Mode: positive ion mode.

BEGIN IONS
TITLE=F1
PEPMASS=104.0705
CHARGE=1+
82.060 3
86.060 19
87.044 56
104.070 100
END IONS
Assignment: Ion formula C4H10NO2+; adduct and structure open. (p = 0.91). It comes off at 19 s.
Peak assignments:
- 86.060 = C4H8NO+ (loss of H2O)
- 87.044 = C4H7O2+ (loss of NH3)
- 104.070 = precursor
Structure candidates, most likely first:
- gamma-Butyrolactone, O=C1CCCO1 as [M+NH4]+: 0.14
- gamma-Aminobutyric acid, NCCCC(=O)O as [M+H]+: 0.10
- HBA, CC(O)CC(N)=O as [M+H]+: 0.08
- something else: 0.68

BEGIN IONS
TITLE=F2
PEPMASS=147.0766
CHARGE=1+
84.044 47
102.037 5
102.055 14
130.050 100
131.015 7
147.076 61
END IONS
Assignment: Ion formula C5H11N2O3+; adduct and structure open. Likely class: Carboxylic acids and derivatives. (p = 1.00). It comes off at 19 s.
Peak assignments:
- 84.044 = C4H6NO+ (loss of CH5NO2)
- 102.055 = C4H8NO2+ (loss of CH3NO)
- 130.050 = C5H8NO3+ (loss of NH3)
- 147.076 = precursor

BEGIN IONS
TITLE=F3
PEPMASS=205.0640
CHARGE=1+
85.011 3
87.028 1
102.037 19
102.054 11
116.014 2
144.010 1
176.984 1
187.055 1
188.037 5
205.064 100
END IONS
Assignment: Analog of Cys-gly (NC(CS)C(=O)NCC(=O)O); mass difference +26.0157, +C2H2. So [M+H]+ of C7H12N2O3S. Likely change: C2H2 more (two carbons and a double bond). Treat the relationship as a lead only. It comes off at 31 s.
Peak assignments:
- 85.011 = C4H5S+
- 102.037 = C4H8NS+
- 102.054 = C4H8NO2+
- 144.010 = C5H6NO2S+ (loss of C2H7NO)
- 188.037 = C7H10NO3S+ (loss of NH3)
- 205.064 = precursor

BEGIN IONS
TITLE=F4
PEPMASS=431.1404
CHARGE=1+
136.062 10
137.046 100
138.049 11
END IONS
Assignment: Likely formula C16H22N4O10 ([M+H]+, ion C16H23N4O10+). (p = 0.94). It comes off at 92 s.
Peak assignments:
- 136.062 = C7H8N2O+•
- 137.046 = C5H5N4O+

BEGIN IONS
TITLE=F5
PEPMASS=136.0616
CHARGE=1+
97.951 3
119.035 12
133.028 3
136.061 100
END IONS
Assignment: Ion formula C5H6N5+; adduct and structure open. (p = 1.00). It comes off at 100 s.
Peak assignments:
- 119.035 = C5H3N4+ (loss of NH3)
- 136.061 = precursor

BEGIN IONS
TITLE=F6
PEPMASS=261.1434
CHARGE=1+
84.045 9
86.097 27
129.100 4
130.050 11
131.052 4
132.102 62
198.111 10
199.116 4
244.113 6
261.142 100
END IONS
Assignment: Likely formula C11H20N2O5 ([M+H]+, ion C11H21N2O5+). (p = 0.95). It comes off at 109 s.
Peak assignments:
- 84.045 = C4H6NO+
- 86.097 = C5H12N+
- 130.050 = C5H8NO3+
- 132.102 = C6H14NO2+
- 198.111 = C10H16NO3+ (loss of CH5NO2)
- 261.142 = precursor
Structure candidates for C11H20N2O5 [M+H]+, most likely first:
- gamma-Glutamylleucine, CC(C)CC(NC(=O)CCC(N)C(=O)O)C(=O)O: 0.30
- gamma-Glu-Ile, CCC(C)C(NC(=O)CCC(N)C(=O)O)C(=O)O: 0.14
- something else: 0.56

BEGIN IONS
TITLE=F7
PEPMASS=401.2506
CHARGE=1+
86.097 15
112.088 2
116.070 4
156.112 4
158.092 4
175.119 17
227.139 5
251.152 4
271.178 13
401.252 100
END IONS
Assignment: Likely formula C17H32N6O5 ([M+H]+, ion C17H33N6O5+). Likely class: Polypeptides. (p = 0.93). It comes off at 111 s.
Peak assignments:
- 86.097 = C5H12N+
- 116.070 = C5H10NO2+
- 156.112 = C7H14N3O+
- 158.092 = C6H12N3O2+
- 175.119 = C6H15N4O2+
- 227.139 = C11H19N2O3+
- 251.152 = C14H21NO3+•
- 401.252 = precursor

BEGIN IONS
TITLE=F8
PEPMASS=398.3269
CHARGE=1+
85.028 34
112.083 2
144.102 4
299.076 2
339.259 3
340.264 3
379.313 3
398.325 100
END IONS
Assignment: Ion formula C23H44NO4+; adduct and structure open. Likely class: Fatty Acyls. (p = 0.99). It comes off at 253 s.
Peak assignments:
- 85.028 = C4H5O2+
- 144.102 = C7H14NO2+
- 398.325 = precursor

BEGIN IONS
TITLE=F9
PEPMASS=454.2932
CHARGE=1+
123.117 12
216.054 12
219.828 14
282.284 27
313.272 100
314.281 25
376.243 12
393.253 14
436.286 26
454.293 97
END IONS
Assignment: Ion formula C21H45NO7P+; adduct and structure open. Likely class: Glycerophospholipids. (p = 0.98). It comes off at 262 s.
Peak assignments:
- 123.117 = C9H15+
- 216.054 = C9H13O4P+•
- 313.272 = C19H37O3+
- 454.293 = precursor

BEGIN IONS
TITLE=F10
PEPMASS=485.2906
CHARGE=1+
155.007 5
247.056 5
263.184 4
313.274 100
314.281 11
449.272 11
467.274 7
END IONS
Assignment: Lipid LPG 16:0 (C22H45O9P, [M+H]+); chains and positions are not fixed. (p = 0.93). It comes off at 299 s.
Peak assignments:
- 247.056 = C6H16O8P+
- 263.184 = C13H27O5+
- 313.274 = C19H37O3+
- 467.274 = C22H44O8P+ (loss of H2O)

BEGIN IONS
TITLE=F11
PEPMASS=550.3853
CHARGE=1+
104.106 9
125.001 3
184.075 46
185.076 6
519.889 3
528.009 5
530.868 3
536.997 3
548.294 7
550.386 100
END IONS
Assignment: Likely formula C28H56NO7P ([M+H]+, ion C28H57NO7P+). Likely class: Glycerophospholipids. (p = 0.98). It comes off at 333 s.
Peak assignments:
- 104.106 = C5H14NO+
- 184.075 = C12H10NO+
- 550.386 = precursor

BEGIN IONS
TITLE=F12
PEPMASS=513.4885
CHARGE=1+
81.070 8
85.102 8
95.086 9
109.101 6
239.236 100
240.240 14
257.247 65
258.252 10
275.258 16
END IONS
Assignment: Ion formula C32H65O4+; adduct and structure open. Likely class: Fatty Acyls. (p = 1.00). It comes off at 465 s.
Peak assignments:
- 81.070 = C6H9+
- 85.102 = C6H13+
- 95.086 = C7H11+
- 109.101 = C8H13+
- 239.236 = C16H31O+
- 257.247 = C16H33O2+
- 275.258 = C16H35O3+

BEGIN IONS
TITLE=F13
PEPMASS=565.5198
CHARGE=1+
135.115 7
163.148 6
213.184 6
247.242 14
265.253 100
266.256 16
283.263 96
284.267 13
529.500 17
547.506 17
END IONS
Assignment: Ion formula C36H69O4+; adduct and structure open. Likely class: Fatty Acyls. (p = 1.00). It comes off at 480 s.
Peak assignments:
- 163.148 = C12H19+
- 213.184 = C13H25O2+
- 247.242 = C18H31+
- 265.253 = C18H33O+
- 283.263 = C18H35O2+
- 529.500 = C36H65O2+ (loss of 2 H2O)
- 547.506 = C36H67O3+ (loss of H2O)

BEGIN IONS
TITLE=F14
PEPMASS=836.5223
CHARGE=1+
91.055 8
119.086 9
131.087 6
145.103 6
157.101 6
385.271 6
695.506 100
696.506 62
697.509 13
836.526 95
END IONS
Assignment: Lipid: PE 44:12 (C49H74NO8P, [M+H]+). It comes off at 598 s.
Peak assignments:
- 91.055 = C7H7+
- 119.086 = C9H11+
- 157.101 = C12H13+
- 695.506 = C47H67O4+
- 836.526 = precursor

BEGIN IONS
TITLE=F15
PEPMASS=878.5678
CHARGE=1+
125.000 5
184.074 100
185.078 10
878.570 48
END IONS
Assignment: Lipid: PC 44:12 (C52H80NO8P, [M+H]+). It comes off at 604 s.
Peak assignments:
- 125.000 = C2H6O4P+
- 878.570 = precursor

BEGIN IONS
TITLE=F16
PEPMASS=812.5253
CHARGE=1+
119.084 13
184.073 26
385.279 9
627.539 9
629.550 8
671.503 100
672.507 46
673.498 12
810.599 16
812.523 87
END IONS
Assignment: Ion formula C47H75NO8P+; adduct and structure open. Likely class: Glycerophospholipids. (p = 0.99). It comes off at 610 s.
Peak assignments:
- 184.073 = C5H15NO4P+
- 671.503 = C45H67O4+
- 812.523 = precursor

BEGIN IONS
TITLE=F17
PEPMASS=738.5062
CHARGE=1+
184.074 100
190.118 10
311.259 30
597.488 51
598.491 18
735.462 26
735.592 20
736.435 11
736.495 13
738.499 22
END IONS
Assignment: Ion formula C41H73NO8P+; adduct and structure open. Likely class: Glycerophospholipids. (p = 0.93). It comes off at 625 s.
Peak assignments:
- 184.074 = C12H10NO+
- 311.259 = C22H33N+•
- 597.488 = C39H65O4+

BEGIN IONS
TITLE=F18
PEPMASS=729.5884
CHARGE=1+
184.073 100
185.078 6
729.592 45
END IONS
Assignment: Fragments are those of a sphingomyelin. Mass fits SM 36:2;O2, C41H81N2O6P, as [M+H]+. It comes off at 649 s.
Peak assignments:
- 184.073 = C5H15NO4P+
- 729.592 = precursor

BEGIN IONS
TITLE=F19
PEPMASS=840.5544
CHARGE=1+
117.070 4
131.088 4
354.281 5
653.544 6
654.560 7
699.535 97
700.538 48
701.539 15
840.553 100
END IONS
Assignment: Level 3: PE 44:10 | C49H78NO8P | [M+H]+. It comes off at 654 s.
Peak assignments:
- 117.070 = C9H9+
- 699.535 = C47H71O4+
- 840.553 = precursor

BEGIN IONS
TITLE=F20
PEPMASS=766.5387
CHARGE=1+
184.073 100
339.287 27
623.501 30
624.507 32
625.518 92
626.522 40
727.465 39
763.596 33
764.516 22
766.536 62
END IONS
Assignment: Ion formula C43H77NO8P+; adduct and structure open. Likely class: Glycerophospholipids. (p = 0.98). It comes off at 679 s.
Peak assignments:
- 184.073 = C5H15NO4P+
- 339.287 = C21H39O3+
- 624.507 = C37H71NO4P+
- 625.518 = C41H69O4+
- 766.536 = precursor

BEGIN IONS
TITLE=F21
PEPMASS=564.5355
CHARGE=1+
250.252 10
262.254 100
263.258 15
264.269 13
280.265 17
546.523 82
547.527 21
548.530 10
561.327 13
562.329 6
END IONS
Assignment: Likely formula C36H69NO3 ([M+H]+, ion C36H70NO3+). Likely class: Sphingolipids. (p = 0.98). It comes off at 749 s.
Peak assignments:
- 250.252 = C17H32N+
- 262.254 = C18H32N+
- 264.269 = C18H34N+
- 546.523 = C36H68NO2+ (loss of H2O)

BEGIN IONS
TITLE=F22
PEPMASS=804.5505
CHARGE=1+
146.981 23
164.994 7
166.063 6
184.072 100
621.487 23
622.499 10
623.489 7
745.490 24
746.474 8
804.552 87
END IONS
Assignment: Likely formula C46H78NO8P ([M+H]+, ion C46H79NO8P+). Likely class: Glycerophospholipids. (p = 0.90). It comes off at 769 s.
Peak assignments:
- 164.994 = C4H6O5P+
- 166.063 = C5H13NO3P+
- 184.072 = C5H15NO4P+
- 746.474 = C42H69NO8P+ (loss of C4H10)
- 804.552 = precursor

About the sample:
Organism or sample type: Mus musculus
Acquired on: maXis
Health: autism spectrum disorder model
Project: CalTech murine model autism study 1st set
